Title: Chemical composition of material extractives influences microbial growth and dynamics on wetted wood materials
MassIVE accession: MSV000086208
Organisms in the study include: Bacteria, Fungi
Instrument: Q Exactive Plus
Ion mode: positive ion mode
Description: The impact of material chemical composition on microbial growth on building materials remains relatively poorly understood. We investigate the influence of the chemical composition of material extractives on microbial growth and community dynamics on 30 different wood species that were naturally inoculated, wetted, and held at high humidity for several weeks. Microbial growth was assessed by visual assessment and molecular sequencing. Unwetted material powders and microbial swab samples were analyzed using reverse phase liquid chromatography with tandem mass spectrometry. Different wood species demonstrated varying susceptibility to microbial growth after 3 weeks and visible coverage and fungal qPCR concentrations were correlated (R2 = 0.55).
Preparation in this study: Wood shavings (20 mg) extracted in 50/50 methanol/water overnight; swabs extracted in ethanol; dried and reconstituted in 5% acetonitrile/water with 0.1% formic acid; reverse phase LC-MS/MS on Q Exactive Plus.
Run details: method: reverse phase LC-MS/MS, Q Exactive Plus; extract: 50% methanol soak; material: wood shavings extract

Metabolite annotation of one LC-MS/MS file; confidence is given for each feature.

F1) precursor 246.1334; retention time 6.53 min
169.0855/999 <C9H13O3+ (loss of C2H7NO2)>
155.0700/954 <C8H11O3+ (loss of C3H9NO2)>
137.0594/520 <C8H9O2+ (loss of C3H11NO3)>
151.0747/312 <C9H11O2+ (loss of C2H9NO3)>
109.0643/202 <C7H9O+ (loss of C4H11NO4)>
211.0957/187 <C11H15O4+ (loss of H2O + NH3)>
81.0696/166 <C6H9+ (loss of C5H11NO5)>
123.0801/160 <C8H11O+ (loss of C3H9NO4)>
179.0700/145 <C10H11O3+ (loss of CH9NO2)>
133.0647/130 <C9H9O+ (loss of C2H11NO4)>
193.0856/104 <C11H13O3+ (loss of 2 H2O + NH3)>
95.0853/101 <C7H11+ (loss of C4H9NO5)>
105.0701/93 <C8H9+ (loss of C3H11NO5)>
161.0597/60 <C10H9O2+ (loss of CH11NO3)>
139.0748/57 <C8H11O2+ (loss of C3H9NO3)>
197.0807/56 <C10H13O4+ (loss of CH7NO)>
183.1013/47 <C10H15O3+ (loss of CH5NO2)>
170.0891/46
93.0697/43 <C7H9+ (loss of C4H11NO5)>
181.0861/42 <C10H13O3+ (loss of CH7NO2)>
Call: Ion C11H20NO5+, likely [M+NH4]+ of C11H16O5; structure open. (p = 0.99)

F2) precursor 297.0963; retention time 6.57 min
175.0748/999 <C11H11O2+ (loss of C3H6O5)>
153.0177/945 <C7H5O4+ (loss of C7H12O3)>
220.0732/558 <C12H12O4+•>
147.0803/503 <C10H11O+ (loss of C4H6O6)>
149.0231/240 <C8H5O3+ (loss of C6H12O4)>
140.0466/143 <C7H8O3+•>
123.0437/118 <C7H7O2+ (loss of C7H10O5)>
233.0810/117 <C13H13O4+ (loss of CH2O2 + H2O)>
219.0651/113 <C12H11O4+ (loss of C2H6O3)>
155.0695/107 <C8H11O3+ (loss of C6H6O4)>
145.0645/99 <C10H9O+ (loss of C4H8O6)>
203.0697/98 <C12H11O3+ (loss of C2H6O4)>
181.0497/95 <C9H9O4+ (loss of C5H8O3)>
160.0514/94
281.0506/93
205.0856/86 <C12H13O3+ (loss of C2H4O4)>
97.0281/81 <C5H5O2+>
235.0976/77
167.0700/75 <C9H11O3+ (loss of C5H6O4)>
157.0645/73 <C11H9O+ (loss of C3H8O6)>
135.0437/70 <C8H7O2+ (loss of C6H10O5)>
173.0589/68 <C11H9O2+ (loss of C3H8O5)>
Call: Ion formula probably C14H17O7+. (p = 0.81)

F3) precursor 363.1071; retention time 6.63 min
167.0702/999 <C9H11O3+ (loss of C9H8O5)>
123.0439/472 <C7H7O2+>
193.0495/430 <C10H9O4+ (loss of C8H10O4)>
153.0186/158 <C7H5O4+>
181.0495/126 <C9H9O4+ (loss of C9H10O4)>
251.0476/108
177.0545/100 <C10H9O3+ (loss of C8H10O5)>
168.0740/100
147.0445/81 <C9H7O2+>
320.7821/73
163.0369/71
191.0311/69
137.0596/66 <C8H9O2+>
307.2238/65
53.8960/54
Call: Ion C18H19O8+, likely [M+H]+ of C18H18O8; structure open. (p = 0.95)

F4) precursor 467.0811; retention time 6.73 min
153.0180/999 <C7H5O4+>
259.0595/295 <C14H11O5+>
231.0651/120 <C13H11O4+>
149.0235/109 <C8H5O3+>
287.0539/76 <C15H11O6+ (loss of C5H8O7)>
195.0289/70 <C9H7O5+>
123.0440/68 <C7H7O2+>
127.0394/54 <C6H7O3+>
305.0655/42 <C15H13O7+ (loss of C5H6O6)>
Call: Ion formula probably C20H19O13+. (p = 0.87)

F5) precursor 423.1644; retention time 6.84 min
165.0545/999 <C9H9O3+>
151.0389/570 <C8H7O3+>
153.0178/537 <C7H5O4+>
139.0389/336 <C7H7O3+>
123.0436/317 <C7H7O2+>
155.0702/182 <C8H11O3+>
166.0580/145
95.0488/143 <C6H7O+>
183.0654/113 <C9H11O4+>
171.0286/59 <C7H7O5+>
147.0442/57 <C9H7O2+>
167.0708/41 <C9H11O3+>
163.0387/41 <C9H7O3+>
Call: Ion formula C21H27O9+; adduct and structure open. (p = 0.94)

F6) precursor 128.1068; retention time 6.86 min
83.0854/999 <C6H11+ (loss of CH3NO)>
55.0545/934 <C4H7+ (loss of C3H7NO)>
69.0699/841 <C5H9+ (loss of C2H5NO)>
128.1068/673 <C7H14NO+ (precursor)>
81.0698/477 <C6H9+ (loss of CH5NO)>
71.0491/409 <C4H7O+ (loss of C3H7N)>
111.0803/365 <C7H11O+ (loss of NH3)>
109.1012/344
83.0489/247 <C5H7O+ (loss of C2H7N)>
69.0333/216 <C4H5O+ (loss of C3H9N)>
67.0542/203 <C5H7+ (loss of C2H7NO)>
55.0179/102 <C3H3O+ (loss of C4H11N)>
73.0647/85 <C4H9O+ (loss of C3H5N)>
101.0597/82
57.0337/77 <C3H5O+ (loss of C4H9N)>
110.1044/75
59.0493/73 <C3H7O+ (loss of C4H7N)>
79.0541/70 <C6H7+ (loss of CH7NO)>
96.0333/69
85.0279/68
113.9640/61
86.0965/61 <C5H12N+ (loss of C2H2O)>
Call: Ion formula C7H14NO+; adduct and structure open. (p = 0.99)

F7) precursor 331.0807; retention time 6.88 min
91.0541/999 <C7H7+>
133.0644/862 <C9H9O+ (loss of C8H6O6)>
313.0701/766 <C17H13O6+ (loss of H2O)>
98.9841/733
149.0235/575 <C8H5O3+ (loss of C9H10O4)>
281.0448/531 <C16H9O5+ (loss of CH6O2)>
149.0592/460 <C9H9O2+ (loss of C8H6O5)>
137.0595/328 <C8H9O2+ (loss of C9H6O5)>
153.0179/267 <C7H5O4+ (loss of C10H10O3)>
105.0698/107 <C8H9+>
151.0387/106 <C8H7O3+ (loss of C9H8O4)>
314.0729/104
134.0676/74
229.8861/70
271.0587/70 <C15H11O5+ (loss of C2H4O2)>
92.0578/69
233.7793/64
119.9781/64
Call: Ion formula C17H15O7+; adduct and structure open. (p = 1.00)

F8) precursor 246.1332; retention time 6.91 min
169.0858/999 <C9H13O3+ (loss of C2H7NO2)>
155.0702/414 <C8H11O3+ (loss of C3H9NO2)>
151.0753/138 <C9H11O2+ (loss of C2H9NO3)>
137.0597/136 <C8H9O2+ (loss of C3H11NO3)>
197.0804/130 <C10H13O4+ (loss of CH7NO)>
133.0644/105 <C9H9O+ (loss of C2H11NO4)>
109.0647/99 <C7H9O+ (loss of C4H11NO4)>
179.0704/90 <C10H11O3+ (loss of CH9NO2)>
139.0752/90 <C8H11O2+ (loss of C3H9NO3)>
211.0961/86 <C11H15O4+ (loss of H2O + NH3)>
121.0649/53 <C8H9O+ (loss of C3H11NO4)>
161.0600/51 <C10H9O2+ (loss of CH11NO3)>
81.0698/48 <C6H9+ (loss of C5H11NO5)>
149.0597/48 <C9H9O2+ (loss of C2H11NO3)>
170.0894/45
123.0805/44 <C8H11O+ (loss of C3H9NO4)>
105.0699/42 <C8H9+ (loss of C3H11NO5)>
Call: Ion C11H20NO5+, likely [M+NH4]+ of C11H16O5; structure open. (p = 1.00)

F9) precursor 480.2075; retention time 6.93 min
85.0283/999 <C4H5O2+>
71.0492/617 <C4H7O+>
318.1922/593
155.0703/525 <C8H11O3+>
129.0543/282 <C6H9O3+>
97.0285/252 <C5H5O2+>
149.0230/167 <C8H5O3+>
153.0186/152 <C7H5O4+>
123.0438/131 <C7H7O2+>
83.0489/89 <C5H7O+>
265.8370/86
57.0338/83 <C3H5O+>
207.0658/83 <C11H11O4+>
173.0371/75
64.0800/67
76.8852/61
81.9968/59
60.0625/54
Call: Ion C20H34NO12+, likely [M+NH4]+ of C20H30O12; structure open. (p = 0.98)

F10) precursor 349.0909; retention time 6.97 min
137.0594/999 <C8H9O2+>
313.0696/910 <C17H13O6+ (loss of 2 H2O)>
281.0435/887 <C16H9O5+ (loss of CH8O3)>
301.0698/347 <C16H13O6+ (loss of CH4O2)>
153.0545/212 <C8H9O3+ (loss of C9H8O5)>
295.0605/139 <C17H11O5+ (loss of 3 H2O)>
153.0181/116 <C7H5O4+ (loss of C10H12O4)>
253.0491/111 <C15H9O4+ (loss of C2H8O4)>
85.0282/111 <C4H5O2+>
97.0281/108 <C5H5O2+>
298.0472/93
167.9005/66
293.1785/61
138.0627/60
231.0474/60
207.2303/58
201.8903/57
102.8757/53
Call: Ion C17H17O8+, likely [M+H]+ of C17H16O8; structure open. (p = 0.97)

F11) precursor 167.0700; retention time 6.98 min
121.0646/999 <C8H9O+ (loss of CH2O2)>
84.9595/580
167.0700/510 <C9H11O3+ (precursor)>
149.0594/222 <C9H9O2+ (loss of H2O)>
93.0698/207 <C7H9+ (loss of C2H2O3)>
73.0647/161
113.9635/157
105.9629/73
107.0489/73 <C7H7O+ (loss of C2H4O2)>
79.0541/69 <C6H7+ (loss of C3H4O3)>
149.0234/65
59.0493/62 <C3H7O+ (loss of C6H4O2)>
91.0542/60 <C7H7+ (loss of C2H4O3)>
97.0648/56 <C6H9O+ (loss of C3H2O2)>
122.0678/55
111.0206/52
126.9719/47
125.0596/46 <C7H9O2+ (loss of C2H2O)>
149.0448/45
107.0858/42
Call: Ion formula C9H11O3+; adduct and structure open. Possibly formed in the source. (p = 1.00)

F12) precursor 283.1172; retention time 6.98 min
69.0335/999 <C4H5O+>
167.0700/531 <C9H11O3+ (loss of C5H8O3)>
81.0334/454 <C5H5O+>
129.0543/305 <C6H9O3+ (loss of C8H10O3)>
217.0861/281 <C13H13O3+ (loss of CH6O3)>
187.0752/228 <C12H11O2+ (loss of C2H8O4)>
99.0437/223 <C5H7O2+ (loss of C9H12O4)>
159.0806/203 <C11H11O+ (loss of C3H8O5)>
219.1016/179 <C13H15O3+ (loss of CH2O2 + H2O)>
173.0596/175 <C11H9O2+ (loss of C3H10O4)>
265.1073/174 <C14H17O5+ (loss of H2O)>
193.0873/120
145.0638/118 <C10H9O+ (loss of C4H10O5)>
235.0963/75 <C13H15O4+ (loss of CH4O2)>
215.0698/73 <C13H11O3+ (loss of CH8O3)>
205.0859/65 <C12H13O3+ (loss of C2H6O3)>
203.0696/63 <C12H11O3+ (loss of C2H8O3)>
161.0593/61 <C10H9O2+ (loss of C4H10O4)>
107.0486/55 <C7H7O+ (loss of C7H12O5)>
129.0695/53 <C10H9+ (loss of C4H10O6)>
218.0934/47
207.1013/46 <C12H15O3+ (loss of C2H4O3)>
Call: Ion C14H19O6+, likely [M+H]+ of C14H18O6; structure open. (p = 0.87).
Possible structures for C14H18O6 [M+H]+ (probability): COc1cc(C2OCC3C(O)OCC23)cc(OC)c1O (0.43) | something else (0.57)

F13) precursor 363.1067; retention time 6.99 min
123.0437/999 <C7H7O2+>
193.0493/880 <C10H9O4+ (loss of C8H10O4)>
167.0700/363 <C9H11O3+ (loss of C9H8O5)>
137.0598/334 <C8H9O2+>
163.0389/297 <C9H7O3+>
147.0439/249 <C9H7O2+>
165.0546/177 <C9H9O3+ (loss of C9H10O5)>
177.0547/103 <C10H9O3+ (loss of C8H10O5)>
211.0600/98 <C10H11O5+ (loss of C8H8O3)>
165.0902/92 <C10H13O2+ (loss of C8H6O6)>
133.0646/71 <C9H9O+>
194.0516/59
344.1463/59
290.0467/52
153.0185/49 <C7H5O4+>
207.0652/49 <C11H11O4+ (loss of C7H8O4)>
326.8263/47
295.3415/46
223.0611/45
90.9369/41
Call: Ion formula C18H19O8+; adduct and structure open. (p = 1.00)

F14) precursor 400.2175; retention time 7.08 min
85.0283/999 <C4H5O2+>
97.0283/442 <C5H5O2+>
127.0388/354 <C6H7O3+>
73.0284/286 <C3H5O2+>
69.0334/273 <C4H5O+>
145.0497/248 <C6H9O4+>
115.0388/170 <C5H7O3+>
167.0699/92 <C9H11O3+>
109.0282/87 <C6H5O2+>
168.0741/69
87.0441/58 <C4H7O2+>
61.0285/55 <C2H5O2+>
57.0335/51 <C3H5O+>
123.0436/49 <C7H7O2+>
379.3751/46
123.8765/44
169.7888/40
Call: Ion C16H34NO10+, likely [M+NH4]+ of C16H30O10; structure open. (p = 0.95).
Possible structures for C16H30O10 [M+NH4]+ (probability): CC(C)CCOC1OC(COC2OCC(O)C(O)C2O)C(O)C(O)C1O (0.10) | CCCCCOC1OC(COC2OCC(O)C(O)C2O)C(O)C(O)C1O (in silico) (0.08) | something else (0.82)

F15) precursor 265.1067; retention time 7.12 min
173.0596/999 <C11H9O2+ (loss of C3H8O3)>
145.0647/766 <C10H9O+ (loss of C4H8O4)>
205.0857/674 <C12H13O3+ (loss of C2H4O2)>
217.0859/569 <C13H13O3+ (loss of CH4O2)>
190.0620/300 <C11H10O3+•>
167.0702/296 <C9H11O3+ (loss of C5H6O2)>
187.0752/190 <C12H11O2+ (loss of C2H6O3)>
117.0699/185 <C9H9+ (loss of C5H8O5)>
247.0965/148 <C14H15O4+ (loss of H2O)>
203.0698/140 <C12H11O3+ (loss of C2H6O2)>
159.0803/135 <C11H11O+ (loss of C3H6O4)>
219.1010/127 <C13H15O3+ (loss of CH2O2)>
177.0910/125 <C11H13O2+ (loss of C3H4O3)>
218.0918/110
215.0704/97 <C13H11O3+ (loss of CH6O2)>
265.1066/72 <C14H17O5+ (precursor)>
81.0333/66 <C5H5O+ (loss of C9H12O4)>
107.0490/63 <C7H7O+ (loss of C7H10O4)>
206.0897/63
174.0633/57
131.0854/54 <C10H11+ (loss of C4H6O5)>
175.0751/40 <C11H11O2+ (loss of C3H6O3)>
Call: Ion formula C14H17O5+; adduct and structure open. (p = 1.00)

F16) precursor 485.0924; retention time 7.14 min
153.0181/999 <C7H5O4+>
171.0286/137 <C7H7O5+>
127.0388/114 <C6H7O3+>
97.0284/68 <C5H5O2+>
Call: Neutral formula C20H20O14 ([M+H]+); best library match [3,4,5-trihydroxy-6-(3,4,5-trihydroxybenzoyl)oxyoxan-2-yl]methyl 3,4,5-trihydroxybenzoate, SMILES c1(O)cc(C(=O)OC2OC(COC(=O)c3cc(O)c(O)c(O)c3)C(O)C(O)C2O)cc(O)c1O. No standard was run, so an isomer is possible.

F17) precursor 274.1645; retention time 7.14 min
137.0596/999 <C8H9O2+ (loss of C5H15NO3)>
133.0646/661 <C9H9O+ (loss of C4H15NO4)>
165.0908/530 <C10H13O2+ (loss of C3H11NO3)>
149.0593/205 <C9H9O2+ (loss of C4H15NO3)>
105.0698/123 <C8H9+ (loss of C5H15NO5)>
163.0754/78 <C10H11O2+ (loss of C3H13NO3)>
138.0631/65
221.1167/57 <C13H17O3+ (loss of 2 H2O + NH3)>
Call: Ion C13H24NO5+, likely [M+NH4]+ of C13H20O5; structure open. (p = 0.98).
Possible structures for C13H20O5 [M+NH4]+ (probability): 2-[4-(3-Hydroxypropyl)-2-methoxyphenoxy]-1,3-propanediol, COc1cc(CCCO)ccc1OC(CO)CO (0.34) | something else (0.66)

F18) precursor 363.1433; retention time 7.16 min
167.0698/999 <C9H11O3+ (loss of C10H12O4)>
123.0437/191 <C7H7O2+>
193.0488/128 <C10H9O4+ (loss of C9H14O3)>
165.0910/64 <C10H13O2+ (loss of C9H10O5)>
165.0543/59 <C9H9O3+ (loss of C10H14O4)>
137.0592/56 <C8H9O2+>
Call: Ion formula C19H23O7+; adduct and structure open. (p = 1.00)

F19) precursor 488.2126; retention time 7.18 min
183.0649/999 <C9H11O4+>
209.0804/548 <C11H13O4+>
155.0700/485 <C8H11O3+>
177.0542/461 <C10H9O3+>
149.0595/312 <C9H9O2+>
181.0855/302 <C10H13O3+>
123.0438/193 <C7H7O2+>
153.0179/160 <C7H5O4+>
95.0490/150 <C6H7O+>
195.0646/136 <C10H11O4+>
167.0701/130 <C9H11O3+>
153.0906/116 <C9H13O2+>
121.0648/106 <C8H9O+>
93.0333/95 <C6H5O+>
161.0594/89 <C10H9O2+>
191.0696/75 <C11H11O3+>
193.0857/74 <C11H13O3+>
106.0409/65
163.0388/59 <C9H7O3+>
Call: Ion C22H34NO11+, likely [M+NH4]+ of C22H30O11; structure open. (p = 0.94).
Possible structures for C22H30O11 [M+NH4]+ (probability): COc1cc(C(O)C(CO)Oc2c(OC)cc(C(O)C(O)CO)cc2OC)cc(OC)c1O (in silico) (0.16) | something else (0.84)

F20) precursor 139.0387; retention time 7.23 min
111.0439/999 <C6H7O2+ (loss of CO)>
56.9650/459
139.0389/451 <C7H7O3+ (precursor)>
93.0334/356 <C6H5O+ (loss of CH2O2)>
65.0386/324 <C5H5+ (loss of C2H2O3)>
98.9612/318
93.0697/257
83.0490/250 <C5H7O+ (loss of C2O2)>
69.0334/167 <C4H5O+ (loss of C3H2O2)>
81.0697/137
116.9717/134
121.1009/133
97.0646/120
95.0489/112 <C6H7O+ (loss of CO2)>
69.0698/102
95.0853/97
112.0392/90
121.0279/47 <C7H5O2+ (loss of H2O)>
79.0540/44
122.0238/41
Call: Ion formula C7H7O3+; adduct and structure open. (p = 1.00)

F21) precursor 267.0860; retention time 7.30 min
105.0333/999 <C7H5O+ (loss of C6H10O5)>
98.9840/212
123.0439/164 <C7H7O2+ (loss of C6H8O4)>
85.0281/133 <C4H5O2+ (loss of C9H10O4)>
81.0334/129 <C5H5O+ (loss of C8H10O5)>
195.1012/107 <C11H15O3+ (loss of C2O3)>
69.0332/84 <C4H5O+ (loss of C9H10O5)>
249.1117/78
79.0540/42 <C6H7+ (loss of C7H8O6)>
Call: Ion formula C13H15O6+; adduct and structure open. (p = 1.00)

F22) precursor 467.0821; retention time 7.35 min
153.0181/999 <C7H5O4+>
213.1120/235
167.0701/161 <C9H11O3+>
195.1012/147
163.0753/125 <C10H11O2+>
243.0646/72 <C14H11O4+>
214.1154/41
Call: Ion formula C20H19O13+; adduct and structure open. (p = 0.92)

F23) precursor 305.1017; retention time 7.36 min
125.0232/999 <C6H5O3+ (loss of C10H12O3)>
69.0699/437 <C5H9+>
111.1168/364
153.0184/242 <C7H5O4+ (loss of C9H12O2)>
286.2198/164
275.0905/139 <C15H15O5+ (loss of CH2O)>
97.0283/71 <C5H5O2+>
259.0591/68 <C14H11O5+ (loss of C2H6O)>
163.0750/54 <C10H11O2+ (loss of C6H6O4)>
162.0676/51
137.0598/45 <C8H9O2+ (loss of C8H8O4)>
171.0984/40
138.0625/40
Call: Ion C16H17O6+, likely [M+H]+ of C16H16O6; structure open. (p = 0.85)

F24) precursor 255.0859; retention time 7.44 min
181.0492/999 <C9H9O4+ (loss of C3H6O2)>
153.0545/233 <C8H9O3+ (loss of C4H6O3)>
195.0653/120 <C10H11O4+ (loss of C2H4O2)>
149.0231/114 <C8H5O3+ (loss of C4H10O3)>
131.0489/110 <C9H7O+ (loss of C3H8O5)>
163.0749/67 <C10H11O2+ (loss of C2H4O4)>
214.2173/58
167.0701/56 <C9H11O3+ (loss of C3H4O3)>
111.0436/54 <C6H7O2+ (loss of C6H8O4)>
85.0283/51 <C4H5O2+ (loss of C8H10O4)>
166.0619/41
219.0646/41 <C12H11O4+ (loss of 2 H2O)>
137.0599/40 <C8H9O2+ (loss of C4H6O4)>
Call: Ion C12H15O6+, likely [M+H]+ of C12H14O6; structure open. (p = 0.84)

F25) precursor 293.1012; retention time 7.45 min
157.0493/999 <C7H9O4+ (loss of C8H8O2)>
137.0596/336 <C8H9O2+ (loss of C7H8O4)>
115.0389/198 <C5H7O3+ (loss of C10H10O3)>
129.0181/182 <C5H5O4+ (loss of C10H12O2)>
211.0602/55 <C10H11O5+ (loss of C5H6O)>
97.0285/41 <C5H5O2+ (loss of C10H12O4)>
Call: Best formula C15H16O6 as [M+H]+; not identified further.
